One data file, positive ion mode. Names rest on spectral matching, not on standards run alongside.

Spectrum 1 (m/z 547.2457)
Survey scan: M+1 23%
70.066	5	C4H8N+
72.081	6	C4H10N+
146.027	6
147.076	8	C5H11N2O3+
209.128	21	C11H17N2O2+
226.155	100	C11H20N3O2+
227.158	15
241.082	7	C10H13N2O5+
255.108	12
258.108	11	C10H16N3O5+
272.135	9
373.182	5
415.194	6	C16H27N6O7+
419.188	15	C15H27N6O8+
432.220	19	C16H30N7O7+
502.225	8	C19H32N7O9+
530.220	14	C20H32N7O10+
547.246	58	C20H35N8O10+ precursor
Result: Level 4: C20H35N8O10+. RT = 11.8 min CE 30.

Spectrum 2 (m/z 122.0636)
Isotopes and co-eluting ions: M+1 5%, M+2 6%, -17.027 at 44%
58.066	4
58.996	2
59.060	1
59.068	1
62.991	3
75.027	1
76.022	5	C2H6NS+
76.067	2
76.095	5
77.006	4	C2H5OS+
86.990	1
105.001	1
105.037	100	C4H9OS+
105.093	1
106.040	5
106.077	4
120.081	2
122.064	8	C4H12NOS+ precursor
Result: Ion formula C4H12NOS+; adduct and structure open. Confidence 1.00. RT = 11.3 min CE 30.

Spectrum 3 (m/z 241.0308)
61.060	4
73.029	9
74.007	3	C2H4NS+
74.024	22	C2H4NO2+
84.081	4
120.012	65	C3H6NO2S+
122.027	42	C3H8NO2S+
122.939	7
151.983	100	C3H6NO2S2+
153.979	4
153.999	7	C3H8NO2S2+
155.081	7
171.113	4
177.999	5	C5H8NO2S2+
193.133	7
195.026	8	C5H11N2O2S2+
239.139	5
241.031	14	C6H13N2O4S2+ precursor
Result: Neutral formula C6H12N2O4S2 ([M+H]+); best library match Cystine, SMILES NC(CSSCC(N)C(=O)O)C(=O)O. No standard was run, so an isomer is possible. RT = 11.7 min CE 30.

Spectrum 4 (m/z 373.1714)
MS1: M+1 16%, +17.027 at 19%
70.030	8	C3H4NO+
70.066	8	C4H8N+
84.045	8	C4H6NO+
84.081	15	C5H10N+
102.055	9	C4H8NO2+
129.102	22	C6H13N2O+
139.087	14	C7H11N2O+
148.060	10	C5H10NO4+
167.081	33	C8H11N2O2+
198.124	9	C9H16N3O2+
209.092	100	C10H13N2O3+
210.095	11
226.118	70	C10H16N3O3+
227.122	9
244.129	18	C10H18N3O4+
327.166	9	C14H23N4O5+
356.144	24	C15H22N3O7+
373.171	43	C15H25N4O7+ precursor
Result: Ion C15H25N4O7+, likely [M+H]+ of C15H24N4O7; structure open. Confidence 0.83. RT = 11.7 min CE 30.

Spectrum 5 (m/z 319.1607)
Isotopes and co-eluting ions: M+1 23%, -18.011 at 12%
70.066	19	C4H8N+
84.081	5	C5H10N+
116.071	21	C5H10NO2+
129.102	7	C6H13N2O+
130.050	3	C5H8NO3+
135.067	4	C6H7N4+
158.092	3	C6H12N3O2+
186.087	4	C7H12N3O3+
204.098	46	C7H14N3O4+
205.102	4
218.094	4	C11H12N3O2+
235.120	5	C11H15N4O2+
256.129	19	C11H18N3O4+
274.139	10	C11H20N3O5+
284.145	4
301.150	6	C12H21N4O5+
302.134	12	C12H20N3O6+
319.161	100	C12H23N4O6+ precursor
Result: Ion C12H23N4O6+, likely [M+H]+ of C12H22N4O6; structure open. Class: Carboxylic acids and derivatives. Confidence 0.95. RT = 11.3 min CE 30.

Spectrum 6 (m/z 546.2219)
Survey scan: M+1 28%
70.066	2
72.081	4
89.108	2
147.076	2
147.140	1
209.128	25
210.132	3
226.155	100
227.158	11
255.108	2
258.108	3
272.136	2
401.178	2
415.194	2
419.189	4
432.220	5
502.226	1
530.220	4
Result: Unassigned. RT = 11.7 min CE 30.

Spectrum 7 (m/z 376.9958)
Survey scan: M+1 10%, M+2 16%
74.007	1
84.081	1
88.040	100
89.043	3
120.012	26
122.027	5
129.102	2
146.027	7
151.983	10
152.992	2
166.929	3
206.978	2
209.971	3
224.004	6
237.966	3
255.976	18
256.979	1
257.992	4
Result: Unassigned. RT = 11.3 min CE 30.

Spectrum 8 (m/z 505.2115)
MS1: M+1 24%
84.045	37	C4H6NO+
86.097	57	C5H12N+
102.055	100	C4H8NO2+
129.102	27	C6H13N2O+
130.050	31	C5H8NO3+
132.102	24	C6H14NO2+
151.983	18	C2H2NO7+
153.999	20	C2H4NO7+
177.999	19	C4H4NO7+
181.061	25	C8H9N2O3+
199.071	18	C8H11N2O4+
227.066	63	C9H11N2O5+
243.134	17	C11H19N2O4+
245.077	32	C9H13N2O6+
280.065	18
310.103	18	C13H16N3O6+
328.114	31	C13H18N3O7+
505.205	20
Result: Ion C20H33N4O11+, likely [M+H]+ of C20H32N4O11; structure open. Class: Polypeptides. Confidence 0.92. RT = 11.5 min CE 30.

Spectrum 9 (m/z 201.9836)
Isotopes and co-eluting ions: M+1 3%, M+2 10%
70.066	3
74.007	16	C2H4NS+
92.017	2	C2H6NOS+
105.001	1	C3H5O2S+
120.011	100	C3H6NO2S+
121.015	3
122.007	2
122.027	6	C3H8NO2S+
155.978	3	C2H6NO3S2+
201.984	6	C3H8NO5S2+ precursor
Result: Cysteine-S-sulfate, C3H7NO5S2, [M+H]+, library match (level 2). SMILES NC(CSS(=O)(=O)O)C(=O)O. RT = 11.1 min CE 30.

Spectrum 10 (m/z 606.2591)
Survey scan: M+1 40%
70.030	15	C3H4NO+
74.061	18	C3H8NO+
86.097	18	C5H12N+
102.055	22	C4H8NO2+
130.050	19	C5H8NO3+
132.102	18	C6H14NO2+
168.065	11	C8H10NO3+
185.092	13	C8H13N2O3+
199.071	21	C8H11N2O4+
203.102	71	C8H15N2O4+
217.082	92	C8H13N2O5+
228.050	9	C9H10NO6+
231.097	41	C9H15N2O5+
243.134	16	C11H19N2O4+
245.077	100	C9H13N2O6+
246.081	9
328.114	15	C13H18N3O7+
356.109	11	C14H18N3O8+
Result: Ion C24H40N5O13+, likely [M+H]+ of C24H39N5O13; structure open. Confidence 0.93. RT = 11.7 min CE 30.

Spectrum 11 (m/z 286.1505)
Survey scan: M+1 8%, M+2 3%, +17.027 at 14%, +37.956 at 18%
60.056	4
70.066	5	C4H8N+
72.081	3	C4H10N+
84.081	4	C5H10N+
119.072	4
129.102	3	C6H13N2O+
181.097	10	C9H13N2O2+
208.108	8	C10H14N3O2+
209.092	16	C10H13N2O3+
209.128	2
220.101	2
226.118	10	C10H16N3O3+
227.102	61	C10H15N2O4+
228.106	6
244.129	2
251.114	6	C11H15N4O3+
269.124	19	C11H17N4O4+
286.151	100	C11H20N5O4+ precursor
Result: Ion C11H20N5O4+, likely [M+H]+ of C11H19N5O4; structure open. Class: Carboxylic acids and derivatives. Confidence 0.95. RT = 11.2 min CE 30.
Chance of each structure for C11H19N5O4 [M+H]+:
cyclo(L-arginyl-glutamyl), N=C(N)NCCCC1NC(=O)C(CCC(=O)O)NC1=O (0.50)
NC(N)=NCCCC(NC(=O)C1CCC(=O)N1)C(=O)O (0.03)
none of these (0.47)

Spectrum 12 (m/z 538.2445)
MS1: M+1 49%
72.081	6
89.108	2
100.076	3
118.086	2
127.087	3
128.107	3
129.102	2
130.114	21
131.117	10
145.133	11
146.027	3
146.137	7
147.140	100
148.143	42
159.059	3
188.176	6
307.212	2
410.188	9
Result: No annotation. RT = 11.1 min CE 30.

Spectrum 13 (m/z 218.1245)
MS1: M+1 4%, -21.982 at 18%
60.056	8
70.066	8	C4H8N+
72.081	15	C4H10N+
84.081	100	C5H10N+
112.076	9
116.071	9	C5H10NO2+
120.011	33
129.102	18	C6H13N2O+
130.086	68
142.996	9
146.027	20
156.102	21
158.092	7	C6H12N3O2+
175.119	93	C6H15N4O2+
201.098	17	C7H13N4O3+
201.983	26
202.108	10
218.124	28	C7H16N5O3+ precursor
Result: Ion C7H16N5O3+, likely [M+H]+ of C7H15N5O3; structure open. Confidence 0.99. RT = 11.1 min CE 30.

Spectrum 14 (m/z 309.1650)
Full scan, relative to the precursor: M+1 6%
72.081	8	C4H10N+
84.081	83	C5H10N+
86.006	7
117.055	7	C5H9O3+
129.102	6	C6H13N2O+
130.086	100	C6H12NO2+
131.089	6
132.011	25
134.027	5
146.027	6
147.113	14	C6H15N2O2+
175.983	31
180.087	15	C6H14NO5+
190.101	10
245.149	7	C11H21N2O4+
246.133	12	C11H20NO5+
291.154	5	C12H23N2O6+
309.165	75	C12H25N2O7+ precursor
Result: Ion C12H25N2O7+, likely [M+H]+ of C12H24N2O7; structure open. Confidence 0.97. RT = 11.6 min CE 30.

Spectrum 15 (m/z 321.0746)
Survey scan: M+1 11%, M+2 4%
100.022	7	C4H6NS+
102.055	1
105.001	2
130.050	2
146.027	100	C5H8NO2S+
147.030	5
148.023	2
148.060	4
174.022	1
275.070	2
321.075	3	C11H17N2O7S+ precursor
Result: Ion C11H17N2O7S+, likely [M+H]+ of C11H16N2O7S; structure open. Class: Carboxylic acids and derivatives. Confidence 0.98. RT = 11.8 min CE 30.
Chance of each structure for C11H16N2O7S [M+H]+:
CC1(C(=O)NC(CCC(=O)O)C(=O)O)NC(C(=O)O)CS1 (in silico) (0.11)
O=C(O)CCC(NC(=O)C1CSCC(C(=O)O)N1)C(=O)O (in silico) (0.06)
none of these (0.83)

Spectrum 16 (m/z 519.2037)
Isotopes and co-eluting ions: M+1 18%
84.045	36	C4H6NO+
101.071	30	C4H9N2O+
129.066	22	C5H9N2O2+
148.060	14	C5H10NO4+
181.061	20	C8H9N2O3+
198.087	13	C8H12N3O3+
226.082	46	C9H12N3O4+
227.066	43	C9H11N2O5+
241.082	45	C10H13N2O5+
244.093	100	C9H14N3O5+
258.108	15	C10H16N3O5+
259.092	24	C10H15N2O6+
326.146	16
327.130	18
354.140	26
355.125	31
372.151	18
501.194	49	C19H29N6O10+
Result: Ion C19H31N6O11+, likely [M+H]+ of C19H30N6O11; structure open. Class: Polypeptides. Confidence 0.99. RT = 11.8 min CE 30.

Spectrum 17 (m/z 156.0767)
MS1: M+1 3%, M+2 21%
53.040	9	C4H5+
58.066	3
70.066	3
72.082	7	C4H10N+
85.077	6	C4H9N2+
95.050	11
95.061	6	C5H7N2+
96.081	4
97.065	3
105.045	7
109.101	2
110.072	100	C5H8N3+
111.075	5
111.081	2
113.108	7
141.000	18
154.105	3
156.077	40	C6H10N3O2+ precursor
Result: Ion C6H10N3O2+, likely [M+H]+ of C6H9N3O2; structure open. Confidence 0.99. RT = 11.7 min CE 30.
Chance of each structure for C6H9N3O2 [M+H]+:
histidine, NC(Cc1c[nH]cn1)C(=O)O (0.15)
none of these (0.85)

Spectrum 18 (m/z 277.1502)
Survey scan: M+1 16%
70.066	23	C4H8N+
74.061	18	C3H8NO+
84.081	19	C5H10N+
102.055	13	C4H8NO2+
115.087	11	C5H11N2O+
116.071	35	C5H10NO2+
120.066	27	C4H10NO3+
121.088	18
129.102	17	C6H13N2O+
130.086	9	C6H12NO2+
133.097	22	C5H13N2O2+
158.092	13	C6H12N3O2+
162.087	18	C5H12N3O3+
232.129	12	C9H18N3O4+
258.146	20
259.143	16
260.124	8	C10H18N3O5+
277.150	100	C10H21N4O5+ precursor
Result: Ion C10H21N4O5+, likely [M+H]+ of C10H20N4O5; structure open. Confidence 0.98. RT = 11.5 min CE 30.
Chance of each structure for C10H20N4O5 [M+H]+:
CC(O)C(NC(N)=NCCCC(N)C(=O)O)C(=O)O (in silico) (0.21)
none of these (0.79)

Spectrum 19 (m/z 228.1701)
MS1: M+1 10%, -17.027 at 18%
70.066	13	C4H8N+
72.082	16	C4H10N+
84.081	12	C5H10N+
99.092	17	C5H11N2+
112.112	7	C7H14N+
123.081	9	C8H11O+
127.087	11	C6H11N2O+
129.139	10	C7H17N2+
166.050	8
169.086	6
181.097	12
183.149	9	C10H19N2O+
184.060	9
209.128	8
211.107	9
211.144	100	C11H19N2O2+
212.147	14
228.170	56	C11H22N3O2+ precursor
Result: Ion formula probably C11H22N3O2+. Confidence 0.86. RT = 11.3 min CE 30.

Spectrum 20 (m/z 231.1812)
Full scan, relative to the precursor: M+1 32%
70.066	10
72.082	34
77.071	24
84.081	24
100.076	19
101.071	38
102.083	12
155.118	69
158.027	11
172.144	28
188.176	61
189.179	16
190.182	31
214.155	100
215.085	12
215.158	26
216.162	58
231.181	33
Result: No annotation. RT = 11.4 min CE 30.

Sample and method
Sample origin: Mus musculus gut microbiota
MS platform: Thermo Q Exactive Orbitrap
This injection: time: 24 h; method: HILIC positive mode; dose: 4 g/L; treatment: 13C-inulin; material: culture medium of fecal microbiota; chromatography: HILIC; SeQuant ZIC-HILIC (150 x 2.1mm, 5um)
Project: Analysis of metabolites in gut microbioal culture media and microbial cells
